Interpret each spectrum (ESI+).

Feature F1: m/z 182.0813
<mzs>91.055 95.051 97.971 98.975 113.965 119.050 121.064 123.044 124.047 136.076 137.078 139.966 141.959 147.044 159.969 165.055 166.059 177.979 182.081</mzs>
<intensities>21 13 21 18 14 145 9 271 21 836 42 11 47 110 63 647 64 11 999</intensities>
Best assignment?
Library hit: Tyrosine; C9H11NO3; [M+H]+; NC(Cc1ccc(O)cc1)C(=O)O. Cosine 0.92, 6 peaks. Retention 0.4 min.
Annotated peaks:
182.081 = precursor
165.055 = C9H9O3+ (NH3 lost)
147.044 = C9H7O2+ (H2O + NH3 lost)
136.076 = C8H10NO+ (CH2O2 lost)
123.044 = C7H7O2+ (C2H5NO lost)
119.050 = C8H7O+ (CH5NO2 lost)
91.055 = C7H7+ (C2H5NO3 lost)

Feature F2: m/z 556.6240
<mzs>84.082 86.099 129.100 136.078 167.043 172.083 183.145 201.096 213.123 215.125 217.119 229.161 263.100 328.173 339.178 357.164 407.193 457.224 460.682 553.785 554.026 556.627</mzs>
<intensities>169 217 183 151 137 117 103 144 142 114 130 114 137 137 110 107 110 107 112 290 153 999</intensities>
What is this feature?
Unknown. Retention 2.7 min.

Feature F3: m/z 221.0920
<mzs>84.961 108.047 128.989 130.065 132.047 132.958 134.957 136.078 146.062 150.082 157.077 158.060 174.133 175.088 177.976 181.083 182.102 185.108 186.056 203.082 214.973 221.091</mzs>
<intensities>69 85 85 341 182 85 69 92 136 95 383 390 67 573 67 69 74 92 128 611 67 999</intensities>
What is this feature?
Composition C11H13N2O3+; not identified further. Retention 0.7 min.
Annotated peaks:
221.091 = precursor
203.082 = C11H11N2O2+ (H2O lost)
186.056 = C11H8NO2+ (H2O + NH3 lost)
175.088 = C10H11N2O+ (CH2O2 lost)
158.060 = C10H8NO+ (CH5NO2 lost)
157.077 = C10H9N2+ (CH2O2 + H2O lost)
130.065 = C9H8N+ (C2H5NO3 lost)

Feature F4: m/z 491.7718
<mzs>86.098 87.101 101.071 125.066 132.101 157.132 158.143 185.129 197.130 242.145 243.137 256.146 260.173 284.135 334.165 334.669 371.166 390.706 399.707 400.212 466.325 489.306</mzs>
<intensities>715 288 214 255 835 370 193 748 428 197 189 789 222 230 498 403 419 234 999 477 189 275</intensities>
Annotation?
Not annotated. Retention 3.9 min.

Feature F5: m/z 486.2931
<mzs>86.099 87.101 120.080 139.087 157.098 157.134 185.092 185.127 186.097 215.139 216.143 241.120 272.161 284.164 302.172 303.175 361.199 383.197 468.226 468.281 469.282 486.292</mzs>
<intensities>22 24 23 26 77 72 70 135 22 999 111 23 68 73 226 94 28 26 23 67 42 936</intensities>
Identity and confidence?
Ion C22H40N5O7+, likely [M+H]+ of C22H39N5O7; structure open. Likely class: Polypeptides. Retention 2.4 min.
Annotated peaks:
486.292 = precursor
302.172 = C13H24N3O5+ (C9H16N2O2 lost)
272.161 = C12H22N3O4+
215.139 = C10H19N2O3+
185.092 = C8H13N2O3+
157.134 = C8H17N2O+
157.098 = C7H13N2O2+
Candidates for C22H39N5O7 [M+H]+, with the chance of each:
CC(C)CC(N)C(=O)NC(C)C(=O)NC(CO)C(=O)N1CCCC1C(=O)NC(C(=O)O)C(C)C (in silico): 0.09
CC(C)CC(NC(=O)C(C)N)C(=O)NC(CO)C(=O)N1CCCC1C(=O)NC(C(=O)O)C(C)C (in silico): 0.03
not listed: 0.88

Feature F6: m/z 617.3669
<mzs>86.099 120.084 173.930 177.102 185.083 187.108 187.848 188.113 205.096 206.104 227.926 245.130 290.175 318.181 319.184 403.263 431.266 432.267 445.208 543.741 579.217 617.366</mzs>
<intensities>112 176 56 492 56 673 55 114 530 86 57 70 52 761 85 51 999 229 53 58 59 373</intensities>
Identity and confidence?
Ion C31H49N6O7+, likely [M+H]+ of C31H48N6O7; structure open. Likely class: Polypeptides. Retention 3.7 min.
Annotated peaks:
617.366 = precursor
445.208 = C22H29N4O6+ (C9H20N2O lost)
431.266 = C23H35N4O4+ (C8H14N2O3 lost)
290.175 = C17H24NO3+
245.130 = C14H17N2O2+
187.108 = C8H15N2O3+
185.083 = C10H9N4+
177.102 = C10H13N2O+

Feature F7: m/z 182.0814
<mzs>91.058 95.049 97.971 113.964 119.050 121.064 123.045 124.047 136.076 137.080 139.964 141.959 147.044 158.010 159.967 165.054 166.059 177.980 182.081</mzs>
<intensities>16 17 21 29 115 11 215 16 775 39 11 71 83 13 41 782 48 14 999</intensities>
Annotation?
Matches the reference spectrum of Tyrosine. Formula C9H11NO3, ion [M+H]+, structure NC(Cc1ccc(O)cc1)C(=O)O. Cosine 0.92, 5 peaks. Retention 0.4 min.
Annotated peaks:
182.081 = precursor
165.054 = C9H9O3+ (NH3 lost)
147.044 = C9H7O2+ (H2O + NH3 lost)
136.076 = C8H10NO+ (CH2O2 lost)
123.045 = C7H7O2+ (C2H5NO lost)
119.050 = C8H7O+ (CH5NO2 lost)

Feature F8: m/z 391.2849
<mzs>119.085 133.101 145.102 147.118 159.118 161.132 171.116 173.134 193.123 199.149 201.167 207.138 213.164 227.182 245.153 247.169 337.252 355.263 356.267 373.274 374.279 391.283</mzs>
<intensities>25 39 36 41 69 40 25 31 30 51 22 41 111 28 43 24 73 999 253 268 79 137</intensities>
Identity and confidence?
Composition C24H39O4+; not identified further. Likely class: Steroids and steroid derivatives. Retention 5.7 min.
Annotated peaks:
391.283 = precursor
373.274 = C24H37O3+ (H2O lost)
355.263 = C24H35O2+ (2 H2O lost)
337.252 = C24H33O+ (3 H2O lost)
213.164 = C16H21+ (C8H18O4 lost)
207.138 = C13H19O2+ (C11H20O2 lost)
199.149 = C15H19+ (C9H20O4 lost)
159.118 = C12H15+
147.118 = C11H15+

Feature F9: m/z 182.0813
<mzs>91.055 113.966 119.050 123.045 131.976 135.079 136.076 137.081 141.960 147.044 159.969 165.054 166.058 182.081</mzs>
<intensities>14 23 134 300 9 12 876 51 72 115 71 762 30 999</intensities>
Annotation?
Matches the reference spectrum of Tyrosine. Formula C9H11NO3, ion [M+H]+, structure NC(Cc1ccc(O)cc1)C(=O)O. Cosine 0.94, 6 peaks. Retention 0.4 min.
Annotated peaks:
182.081 = precursor
165.054 = C9H9O3+ (NH3 lost)
147.044 = C9H7O2+ (H2O + NH3 lost)
136.076 = C8H10NO+ (CH2O2 lost)
123.045 = C7H7O2+ (C2H5NO lost)
119.050 = C8H7O+ (CH5NO2 lost)
91.055 = C7H7+ (C2H5NO3 lost)

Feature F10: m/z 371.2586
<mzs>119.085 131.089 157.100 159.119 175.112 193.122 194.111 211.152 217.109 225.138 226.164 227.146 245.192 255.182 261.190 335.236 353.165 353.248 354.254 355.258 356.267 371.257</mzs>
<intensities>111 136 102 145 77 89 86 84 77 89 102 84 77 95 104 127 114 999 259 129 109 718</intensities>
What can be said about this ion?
Unassigned. Retention 5.2 min.

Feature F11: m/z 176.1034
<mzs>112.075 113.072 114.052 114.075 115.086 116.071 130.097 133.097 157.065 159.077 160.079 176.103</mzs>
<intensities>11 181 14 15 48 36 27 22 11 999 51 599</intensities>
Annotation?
Level 2: Citrulline | C6H13N3O3 | [M+H]+ | N=C(O)NCCCC(N)C(=O)O. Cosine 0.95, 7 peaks. Retention 0.3 min.
Annotated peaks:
176.103 = precursor
159.077 = C6H11N2O3+ (NH3 lost)
133.097 = C5H13N2O2+ (HNCO lost)
130.097 = C5H12N3O+ (CH2O2 lost)
116.071 = C5H10NO2+ (piece *CCCC(N)C(=O)O)
115.086 = C5H11N2O+ (CH3NO2 lost)
113.072 = C5H9N2O+ (CH5NO2 lost)

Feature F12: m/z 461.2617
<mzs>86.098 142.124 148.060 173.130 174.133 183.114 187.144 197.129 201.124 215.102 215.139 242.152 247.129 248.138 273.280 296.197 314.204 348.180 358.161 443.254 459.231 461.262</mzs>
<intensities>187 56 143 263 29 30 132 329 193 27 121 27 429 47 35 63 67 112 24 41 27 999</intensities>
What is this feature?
Ion C20H37N4O8+, likely [M+H]+ of C20H36N4O8; structure open. Retention 2.1 min.
Annotated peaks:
461.262 = precursor
358.161 = C15H24N3O7+ (C5H13NO lost)
296.197 = C15H26N3O3+ (C5H11NO5 lost)
273.280 = C17H37O2+ (C3N4O6 lost)
247.129 = C10H19N2O5+
215.139 = C10H19N2O3+
201.124 = C9H17N2O3+
197.129 = C10H17N2O2+
187.144 = C9H19N2O2+
183.114 = C9H15N2O2+
173.130 = C8H17N2O2+
142.124 = C8H16NO+

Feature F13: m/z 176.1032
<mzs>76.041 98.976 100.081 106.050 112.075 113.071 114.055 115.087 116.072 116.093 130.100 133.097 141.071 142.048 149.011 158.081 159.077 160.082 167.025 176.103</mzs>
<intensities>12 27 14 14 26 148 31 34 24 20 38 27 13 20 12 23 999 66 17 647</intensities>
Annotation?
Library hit: Citrulline; C6H13N3O3; [M+H]+; OC(=N)NCCCC(N)C(=O)O. A positional isomer or stereoisomer could give the same spectrum. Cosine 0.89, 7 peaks. Retention 0.3 min.
Annotated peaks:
176.103 = precursor
159.077 = C6H11N2O3+ (NH3 lost)
133.097 = C5H13N2O2+ (HNCO lost)
115.087 = C5H11N2O+ (CH3NO2 lost)
114.055 = C5H8NO2+ (CH6N2O lost)
113.071 = C5H9N2O+ (CH5NO2 lost)

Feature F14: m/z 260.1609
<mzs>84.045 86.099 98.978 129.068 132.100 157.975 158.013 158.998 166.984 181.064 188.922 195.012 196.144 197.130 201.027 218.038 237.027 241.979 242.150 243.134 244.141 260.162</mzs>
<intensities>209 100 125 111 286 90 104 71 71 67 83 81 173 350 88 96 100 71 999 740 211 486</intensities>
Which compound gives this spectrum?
Composition C11H22N3O4+; not identified further. Likely class: Carboxylic acids and derivatives. Retention 1.3 min.
Annotated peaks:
260.162 = precursor
243.134 = C11H19N2O4+ (NH3 lost)
242.150 = C11H20N3O3+ (H2O lost)
84.045 = C4H6NO+ (C7H16N2O3 lost)
Candidates, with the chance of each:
CC(C)CC(NC(=O)CCC(N)C(N)=O)C(=O)O as [M+H]+ (in silico): 0.05
Gln-Leu, CC(C)CC(NC(=O)C(N)CCC(N)=O)C(=O)O as [M+H]+: 0.04
Pyroglutamylleucine, CC(C)CC(NC(=O)C1CCC(=O)N1)C(=O)O as [M+NH4]+: 0.04
not listed: 0.87

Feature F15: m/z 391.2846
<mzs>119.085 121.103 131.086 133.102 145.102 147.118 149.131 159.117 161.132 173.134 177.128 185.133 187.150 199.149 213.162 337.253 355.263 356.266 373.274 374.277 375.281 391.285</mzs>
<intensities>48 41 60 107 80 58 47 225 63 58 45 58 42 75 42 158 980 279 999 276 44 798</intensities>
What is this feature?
Composition C24H39O4+; not identified further. Likely class: Steroids and steroid derivatives. Retention 5.3 min.
Annotated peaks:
391.285 = precursor
373.274 = C24H37O3+ (H2O lost)
355.263 = C24H35O2+ (2 H2O lost)
337.253 = C24H33O+ (3 H2O lost)
199.149 = C15H19+ (C9H20O4 lost)
185.133 = C14H17+
177.128 = C12H17O+
173.134 = C13H17+
159.117 = C12H15+
147.118 = C11H15+
145.102 = C11H13+
133.102 = C10H13+
131.086 = C10H11+
119.085 = C9H11+

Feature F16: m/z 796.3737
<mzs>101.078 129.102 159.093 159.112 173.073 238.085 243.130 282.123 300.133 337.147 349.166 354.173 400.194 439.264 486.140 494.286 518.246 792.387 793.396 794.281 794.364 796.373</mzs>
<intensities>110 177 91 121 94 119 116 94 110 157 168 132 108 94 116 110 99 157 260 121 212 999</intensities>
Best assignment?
Unknown. Retention 2.8 min.

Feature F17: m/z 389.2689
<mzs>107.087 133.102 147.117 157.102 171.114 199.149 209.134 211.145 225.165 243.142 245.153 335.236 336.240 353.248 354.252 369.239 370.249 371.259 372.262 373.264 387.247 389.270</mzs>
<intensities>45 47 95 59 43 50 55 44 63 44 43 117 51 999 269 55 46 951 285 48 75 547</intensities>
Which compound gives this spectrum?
Composition C24H37O4+; not identified further. Likely class: Steroids and steroid derivatives. Retention 4.3 min.
Annotated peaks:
389.270 = precursor
371.259 = C24H35O3+ (H2O lost)
353.248 = C24H33O2+ (2 H2O lost)
225.165 = C17H21+ (C7H16O4 lost)
209.134 = C16H17+ (C8H20O4 lost)
199.149 = C15H19+ (C9H18O4 lost)
157.102 = C12H13+
147.117 = C11H15+
133.102 = C10H13+
107.087 = C8H11+
Candidates, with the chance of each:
3beta-Hydroxy-11-oxo-5beta-chol-8-en-24-oic Acid, CC(CCC(=O)O)C1CCC2C3=C(C(=O)CC21C)C1(C)CCC(O)CC1CC3 as [M+H]+: 0.04
3,12-Diketocholanic acid, CC(CCC(=O)O)C1CCC2C3CCC4CC(=O)CCC4(C)C3CC(=O)C12C as [M+H]+: 0.04
3beta,7alpha,12alpha-Trihydroxychol-5-en-24-oic Acid, CC(CCC(=O)O)C1CCC2C3C(O)C=C4CC(O)CCC4(C)C3CC(O)C12C as [M+H-H2O]+: 0.03
not listed: 0.89

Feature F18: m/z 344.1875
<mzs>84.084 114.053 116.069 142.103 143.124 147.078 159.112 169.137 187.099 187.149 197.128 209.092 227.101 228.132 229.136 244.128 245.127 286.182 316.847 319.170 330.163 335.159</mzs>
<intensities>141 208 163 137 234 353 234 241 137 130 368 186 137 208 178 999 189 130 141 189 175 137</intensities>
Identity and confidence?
No annotation. Retention 1.7 min.

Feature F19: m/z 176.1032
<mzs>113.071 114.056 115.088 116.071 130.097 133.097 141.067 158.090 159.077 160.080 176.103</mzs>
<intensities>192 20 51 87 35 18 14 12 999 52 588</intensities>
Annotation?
C6H13N3O3, seen as [M+H]+. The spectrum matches Citrulline, N=C(O)NCCCC(N)C(=O)O (MSI level 2). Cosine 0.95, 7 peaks. Retention 0.3 min.
Annotated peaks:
176.103 = precursor
159.077 = C6H11N2O3+ (NH3 lost)
141.067 = C6H9N2O2+ (H2O + NH3 lost)
133.097 = C5H13N2O2+ (HNCO lost)
116.071 = C5H10NO2+ (piece *CCCC(N)C(=O)O)
114.056 = C5H8NO2+ (CH6N2O lost)
113.071 = C5H9N2O+ (CH5NO2 lost)

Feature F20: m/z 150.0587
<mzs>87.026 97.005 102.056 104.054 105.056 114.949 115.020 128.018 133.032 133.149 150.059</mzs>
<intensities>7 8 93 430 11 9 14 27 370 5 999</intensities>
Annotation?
Methionine, CSCCC(N)C(=O)O; C5H11NO2S, [M+H]+. No standard was run. Likely class: Carboxylic acids and derivatives. Retention 0.4 min.
Annotated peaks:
150.059 = precursor
133.032 = C5H9O2S+ (NH3 lost)
104.054 = C4H10NS+ (CH2O2 lost)
102.056 = C4H8NO2+ (CH4S lost)
Candidates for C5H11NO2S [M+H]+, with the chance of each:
Methionine, CSCCC(N)C(=O)O: 0.91
not listed: 0.09

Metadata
Species: Mus musculus
Instrument: maXis
Extract: ethanol-water (9:1)
Time: 11 months
Method: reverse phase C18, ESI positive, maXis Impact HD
Antibiotics: none
Material: feces
Genotype: wild type
Treatment: high-fat diet
Strain: C57Bl/6
Health: NASH, obesity, HCC
Study: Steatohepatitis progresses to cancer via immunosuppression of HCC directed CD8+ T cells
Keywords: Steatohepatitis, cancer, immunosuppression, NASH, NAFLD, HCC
